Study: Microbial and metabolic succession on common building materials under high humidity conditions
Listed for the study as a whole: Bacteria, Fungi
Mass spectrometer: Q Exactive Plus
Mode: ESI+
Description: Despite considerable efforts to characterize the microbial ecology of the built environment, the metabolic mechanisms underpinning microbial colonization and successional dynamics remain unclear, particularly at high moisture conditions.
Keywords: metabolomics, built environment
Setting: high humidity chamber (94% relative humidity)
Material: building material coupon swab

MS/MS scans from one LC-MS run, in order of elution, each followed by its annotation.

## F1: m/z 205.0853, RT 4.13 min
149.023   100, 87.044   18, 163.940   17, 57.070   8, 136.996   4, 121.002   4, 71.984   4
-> The ion is C12H13O3+.
Assigned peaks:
57.070: C4H9+
87.044: C4H7O2+
149.023: C8H5O3+

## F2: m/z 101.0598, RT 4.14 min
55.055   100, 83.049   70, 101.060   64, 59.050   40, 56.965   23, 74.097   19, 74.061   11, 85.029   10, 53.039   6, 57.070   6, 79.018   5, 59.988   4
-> Likely formula C5H8O2 ([M+H]+, ion C5H9O2+).
Possible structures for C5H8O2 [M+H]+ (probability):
Acetylacetone, CC(=O)CC(C)=O, p=0.35
4-Oxopentanal, CC(=O)CCC=O, p=0.10
Glutaraldehyde, O=CCCCC=O, p=0.09
none of these, p=0.46
Assigned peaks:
53.039: C4H5+
55.055: C4H7+
57.070: C4H9+
59.050: C3H7O+
83.049: C5H7O+
85.029: C4H5O2+
101.060: precursor

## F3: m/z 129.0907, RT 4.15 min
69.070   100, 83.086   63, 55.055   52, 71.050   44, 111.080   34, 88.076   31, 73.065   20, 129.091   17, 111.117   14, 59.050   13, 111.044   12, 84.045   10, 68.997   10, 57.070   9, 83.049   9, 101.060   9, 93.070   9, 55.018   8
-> Likely formula C7H12O2 ([M+H]+, ion C7H13O2+).
Assigned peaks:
55.018: C3H3O+
55.055: C4H7+
57.070: C4H9+
59.050: C3H7O+
69.070: C5H9+
71.050: C4H7O+
73.065: C4H9O+
83.049: C5H7O+
83.086: C6H11+
93.070: C7H9+
101.060: C5H9O2+
111.080: C7H11O+
129.091: precursor

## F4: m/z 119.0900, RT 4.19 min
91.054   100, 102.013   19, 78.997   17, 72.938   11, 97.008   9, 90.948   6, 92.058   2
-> Unassigned.

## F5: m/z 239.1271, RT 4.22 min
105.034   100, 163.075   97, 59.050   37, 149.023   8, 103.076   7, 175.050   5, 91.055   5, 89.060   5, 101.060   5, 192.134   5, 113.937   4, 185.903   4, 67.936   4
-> Likely formula C13H18O4 ([M+H]+, ion C13H19O4+).
Possible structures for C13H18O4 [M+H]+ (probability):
2-[2-(2-methoxyethoxy)ethoxy]-1-phenylethanone, COCCOCCOCC(=O)c1ccccc1, p=0.14
1-(2-hydroxypropoxy)propan-2-yl benzoate, CC(O)COCC(C)OC(=O)c1ccccc1, p=0.09
none of these, p=0.77
Assigned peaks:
59.050: C3H7O+
89.060: C4H9O2+
91.055: C7H7+
101.060: C5H9O2+
103.076: C5H11O2+
105.034: C7H5O+
163.075: C10H11O2+

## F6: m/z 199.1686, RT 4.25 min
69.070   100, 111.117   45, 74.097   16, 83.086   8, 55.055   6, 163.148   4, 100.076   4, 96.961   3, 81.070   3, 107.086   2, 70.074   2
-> Likely formula C12H22O2 ([M+H]+, ion C12H23O2+).
Assigned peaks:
55.055: C4H7+
69.070: C5H9+
83.086: C6H11+
111.117: C8H15+
163.148: C12H19+

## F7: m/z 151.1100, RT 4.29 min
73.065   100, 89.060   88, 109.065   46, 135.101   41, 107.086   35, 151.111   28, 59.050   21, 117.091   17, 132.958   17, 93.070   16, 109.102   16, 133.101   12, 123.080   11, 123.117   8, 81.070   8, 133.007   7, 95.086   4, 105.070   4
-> The ion is C10H15O+.
Assigned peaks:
59.050: C3H7O+
73.065: C4H9O+
81.070: C6H9+
93.070: C7H9+
95.086: C7H11+
105.070: C8H9+
107.086: C8H11+
109.065: C7H9O+
109.102: C8H13+
123.080: C8H11O+
123.117: C9H15+
133.101: C10H13+
151.111: precursor

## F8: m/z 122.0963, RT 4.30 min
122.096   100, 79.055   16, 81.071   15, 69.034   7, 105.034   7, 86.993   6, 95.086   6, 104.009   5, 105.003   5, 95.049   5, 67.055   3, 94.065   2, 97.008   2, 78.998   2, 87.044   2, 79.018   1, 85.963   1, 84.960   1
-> The ion is C8H12N+.
Assigned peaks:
67.055: C5H7+
79.055: C6H7+
81.071: C6H9+
94.065: C6H8N+
95.086: C7H11+
122.096: precursor

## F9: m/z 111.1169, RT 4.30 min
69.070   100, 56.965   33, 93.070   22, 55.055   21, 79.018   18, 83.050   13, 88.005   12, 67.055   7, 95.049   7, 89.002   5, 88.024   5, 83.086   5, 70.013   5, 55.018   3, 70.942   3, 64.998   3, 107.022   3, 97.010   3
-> The ion is C8H15+.
Assigned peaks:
55.055: C4H7+
67.055: C5H7+
69.070: C5H9+
83.086: C6H11+

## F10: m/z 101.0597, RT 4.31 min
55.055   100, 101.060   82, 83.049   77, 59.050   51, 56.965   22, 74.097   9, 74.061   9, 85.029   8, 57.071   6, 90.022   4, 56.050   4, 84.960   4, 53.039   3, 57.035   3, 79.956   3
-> Likely formula C5H8O2 ([M+H]+, ion C5H9O2+).
Possible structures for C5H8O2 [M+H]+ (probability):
Acetylacetone, CC(=O)CC(C)=O, p=0.35
4-Oxopentanal, CC(=O)CCC=O, p=0.10
Glutaraldehyde, O=CCCCC=O, p=0.09
none of these, p=0.46
Assigned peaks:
55.055: C4H7+
57.071: C4H9+
59.050: C3H7O+
83.049: C5H7O+
85.029: C4H5O2+
101.060: precursor

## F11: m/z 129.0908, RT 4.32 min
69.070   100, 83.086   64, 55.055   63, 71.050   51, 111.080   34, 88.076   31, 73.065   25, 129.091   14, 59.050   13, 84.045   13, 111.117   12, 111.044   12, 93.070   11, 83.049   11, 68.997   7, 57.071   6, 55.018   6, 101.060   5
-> Likely formula C7H12O2 ([M+H]+, ion C7H13O2+).
Assigned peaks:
55.018: C3H3O+
55.055: C4H7+
57.071: C4H9+
59.050: C3H7O+
69.070: C5H9+
71.050: C4H7O+
73.065: C4H9O+
83.049: C5H7O+
83.086: C6H11+
93.070: C7H9+
101.060: C5H9O2+
111.080: C7H11O+
129.091: precursor

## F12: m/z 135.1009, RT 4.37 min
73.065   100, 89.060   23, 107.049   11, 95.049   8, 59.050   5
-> The ion is C6H15O3+. Class: Organooxygen compounds.
Assigned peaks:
59.050: C3H7O+
73.065: C4H9O+
89.060: C4H9O2+

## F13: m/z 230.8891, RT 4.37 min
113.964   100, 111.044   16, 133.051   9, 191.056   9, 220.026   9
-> Not annotated.

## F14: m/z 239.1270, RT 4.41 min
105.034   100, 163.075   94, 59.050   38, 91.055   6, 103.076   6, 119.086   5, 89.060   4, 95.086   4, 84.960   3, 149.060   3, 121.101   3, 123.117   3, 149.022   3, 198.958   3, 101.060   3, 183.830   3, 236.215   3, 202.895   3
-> Likely formula C13H18O4 ([M+H]+, ion C13H19O4+).
Possible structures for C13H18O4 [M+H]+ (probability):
2-[2-(2-methoxyethoxy)ethoxy]-1-phenylethanone, COCCOCCOCC(=O)c1ccccc1, p=0.14
1-(2-hydroxypropoxy)propan-2-yl benzoate, CC(O)COCC(C)OC(=O)c1ccccc1, p=0.09
none of these, p=0.77
Assigned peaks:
59.050: C3H7O+
89.060: C4H9O2+
91.055: C7H7+
95.086: C7H11+
103.076: C5H11O2+
105.034: C7H5O+
119.086: C9H11+
163.075: C10H11O2+

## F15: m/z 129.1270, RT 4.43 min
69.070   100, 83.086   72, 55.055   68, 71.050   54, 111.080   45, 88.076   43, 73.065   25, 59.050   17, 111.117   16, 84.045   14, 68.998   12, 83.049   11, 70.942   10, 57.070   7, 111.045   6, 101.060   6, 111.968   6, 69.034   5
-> Likely formula C8H16O ([M+H]+, ion C8H17O+).
Possible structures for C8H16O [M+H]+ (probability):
1-Octen-3-ol, C=CC(O)CCCCC, p=0.10
3,4-dimethylhexanal, CCC(C)C(C)CC=O, p=0.03
none of these, p=0.87
Assigned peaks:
55.055: C4H7+
57.070: C4H9+
59.050: C3H7O+
69.070: C5H9+
71.050: C4H7O+
73.065: C4H9O+
83.086: C6H11+
111.117: C8H15+

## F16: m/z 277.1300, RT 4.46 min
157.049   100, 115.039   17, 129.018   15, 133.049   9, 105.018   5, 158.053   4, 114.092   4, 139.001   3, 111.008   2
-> Unknown.

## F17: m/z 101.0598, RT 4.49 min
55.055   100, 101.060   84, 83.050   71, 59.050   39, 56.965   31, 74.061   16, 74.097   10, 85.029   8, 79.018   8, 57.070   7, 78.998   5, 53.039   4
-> Likely formula C5H8O2 ([M+H]+, ion C5H9O2+).
Possible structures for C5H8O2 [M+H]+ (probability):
Acetylacetone, CC(=O)CC(C)=O, p=0.35
4-Oxopentanal, CC(=O)CCC=O, p=0.10
Glutaraldehyde, O=CCCCC=O, p=0.09
none of these, p=0.46
Assigned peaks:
55.055: C4H7+
57.070: C4H9+
59.050: C3H7O+
83.050: C5H7O+
85.029: C4H5O2+
101.060: precursor

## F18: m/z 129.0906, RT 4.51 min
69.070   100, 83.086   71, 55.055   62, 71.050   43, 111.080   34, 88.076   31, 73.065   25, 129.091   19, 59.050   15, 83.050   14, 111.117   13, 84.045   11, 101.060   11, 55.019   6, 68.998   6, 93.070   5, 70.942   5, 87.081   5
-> Likely formula C7H12O2 ([M+H]+, ion C7H13O2+).
Assigned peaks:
55.019: C3H3O+
55.055: C4H7+
59.050: C3H7O+
69.070: C5H9+
71.050: C4H7O+
73.065: C4H9O+
83.050: C5H7O+
83.086: C6H11+
87.081: C5H11O+
93.070: C7H9+
101.060: C5H9O2+
111.080: C7H11O+
129.091: precursor

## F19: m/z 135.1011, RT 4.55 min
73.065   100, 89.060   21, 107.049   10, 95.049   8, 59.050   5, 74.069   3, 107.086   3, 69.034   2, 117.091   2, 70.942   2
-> The ion is C6H15O3+. Class: Organooxygen compounds.
Assigned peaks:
59.050: C3H7O+
73.065: C4H9O+
89.060: C4H9O2+

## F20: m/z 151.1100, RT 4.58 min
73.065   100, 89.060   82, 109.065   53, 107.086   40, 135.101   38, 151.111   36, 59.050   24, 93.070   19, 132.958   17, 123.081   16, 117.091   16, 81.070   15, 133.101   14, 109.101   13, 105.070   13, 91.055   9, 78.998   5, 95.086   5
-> The ion is C10H15O+.
Assigned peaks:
59.050: C3H7O+
73.065: C4H9O+
81.070: C6H9+
91.055: C7H7+
93.070: C7H9+
95.086: C7H11+
105.070: C8H9+
107.086: C8H11+
109.065: C7H9O+
109.101: C8H13+
123.081: C8H11O+
133.101: C10H13+
151.111: precursor

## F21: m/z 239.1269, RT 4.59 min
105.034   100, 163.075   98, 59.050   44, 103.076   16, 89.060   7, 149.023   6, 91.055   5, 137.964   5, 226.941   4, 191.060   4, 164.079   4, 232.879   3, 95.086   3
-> Likely formula C13H18O4 ([M+H]+, ion C13H19O4+).
Possible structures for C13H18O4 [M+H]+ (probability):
2-[2-(2-methoxyethoxy)ethoxy]-1-phenylethanone, COCCOCCOCC(=O)c1ccccc1, p=0.14
1-(2-hydroxypropoxy)propan-2-yl benzoate, CC(O)COCC(C)OC(=O)c1ccccc1, p=0.09
none of these, p=0.77
Assigned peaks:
59.050: C3H7O+
89.060: C4H9O2+
91.055: C7H7+
103.076: C5H11O2+
105.034: C7H5O+
163.075: C10H11O2+

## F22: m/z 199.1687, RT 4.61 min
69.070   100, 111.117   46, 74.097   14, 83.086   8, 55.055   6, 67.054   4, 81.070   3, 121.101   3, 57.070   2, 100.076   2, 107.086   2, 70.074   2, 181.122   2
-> Likely formula C12H22O2 ([M+H]+, ion C12H23O2+).
Assigned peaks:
55.055: C4H7+
69.070: C5H9+
83.086: C6H11+
111.117: C8H15+

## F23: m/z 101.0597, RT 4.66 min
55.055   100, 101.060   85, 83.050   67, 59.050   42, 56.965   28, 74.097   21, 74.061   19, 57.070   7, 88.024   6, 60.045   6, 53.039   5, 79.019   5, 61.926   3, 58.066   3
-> The ion is C5H9O2+. Possibly formed in the source.
Assigned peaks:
53.039: C4H5+
55.055: C4H7+
57.070: C4H9+
59.050: C3H7O+
83.050: C5H7O+
101.060: precursor

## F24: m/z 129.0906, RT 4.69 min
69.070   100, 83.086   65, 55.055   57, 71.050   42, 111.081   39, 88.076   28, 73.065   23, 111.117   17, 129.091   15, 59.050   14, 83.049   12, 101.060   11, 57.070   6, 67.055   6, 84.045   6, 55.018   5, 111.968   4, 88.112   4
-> Likely formula C7H12O2 ([M+H]+, ion C7H13O2+).
Assigned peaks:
55.018: C3H3O+
55.055: C4H7+
57.070: C4H9+
59.050: C3H7O+
67.055: C5H7+
69.070: C5H9+
71.050: C4H7O+
73.065: C4H9O+
83.049: C5H7O+
83.086: C6H11+
101.060: C5H9O2+
111.081: C7H11O+
129.091: precursor

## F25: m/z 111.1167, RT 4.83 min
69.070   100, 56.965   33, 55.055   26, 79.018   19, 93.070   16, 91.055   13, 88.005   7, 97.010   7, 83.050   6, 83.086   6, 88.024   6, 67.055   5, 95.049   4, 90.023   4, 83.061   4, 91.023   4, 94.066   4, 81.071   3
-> The ion is C8H15+.
Assigned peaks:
55.055: C4H7+
67.055: C5H7+
69.070: C5H9+
83.086: C6H11+

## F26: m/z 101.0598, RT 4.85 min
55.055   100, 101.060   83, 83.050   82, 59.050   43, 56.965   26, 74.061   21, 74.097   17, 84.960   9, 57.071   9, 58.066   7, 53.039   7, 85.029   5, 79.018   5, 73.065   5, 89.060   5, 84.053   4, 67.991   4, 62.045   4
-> Likely formula C5H8O2 ([M+H]+, ion C5H9O2+).
Possible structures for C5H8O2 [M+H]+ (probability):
Acetylacetone, CC(=O)CC(C)=O, p=0.35
4-Oxopentanal, CC(=O)CCC=O, p=0.10
Glutaraldehyde, O=CCCCC=O, p=0.09
none of these, p=0.46
Assigned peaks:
53.039: C4H5+
55.055: C4H7+
57.071: C4H9+
59.050: C3H7O+
73.065: C4H9O+
83.050: C5H7O+
85.029: C4H5O2+
101.060: precursor

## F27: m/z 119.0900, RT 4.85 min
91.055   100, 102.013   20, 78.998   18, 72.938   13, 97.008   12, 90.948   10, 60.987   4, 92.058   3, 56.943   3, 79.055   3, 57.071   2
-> Unknown.

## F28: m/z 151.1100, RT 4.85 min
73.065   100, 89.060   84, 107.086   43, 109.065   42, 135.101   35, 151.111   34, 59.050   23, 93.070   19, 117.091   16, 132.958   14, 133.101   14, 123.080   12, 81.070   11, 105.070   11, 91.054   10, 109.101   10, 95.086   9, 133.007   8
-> The ion is C10H15O+.
Assigned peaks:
59.050: C3H7O+
73.065: C4H9O+
81.070: C6H9+
91.054: C7H7+
93.070: C7H9+
95.086: C7H11+
105.070: C8H9+
107.086: C8H11+
109.065: C7H9O+
109.101: C8H13+
123.080: C8H11O+
133.101: C10H13+
151.111: precursor

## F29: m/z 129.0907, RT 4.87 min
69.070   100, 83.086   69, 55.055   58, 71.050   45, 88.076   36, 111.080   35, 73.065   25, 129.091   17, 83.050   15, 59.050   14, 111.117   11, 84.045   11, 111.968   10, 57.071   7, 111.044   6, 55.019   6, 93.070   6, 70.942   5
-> Likely formula C7H12O2 ([M+H]+, ion C7H13O2+).
Assigned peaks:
55.019: C3H3O+
55.055: C4H7+
57.071: C4H9+
59.050: C3H7O+
69.070: C5H9+
71.050: C4H7O+
73.065: C4H9O+
83.050: C5H7O+
83.086: C6H11+
93.070: C7H9+
111.080: C7H11O+
129.091: precursor
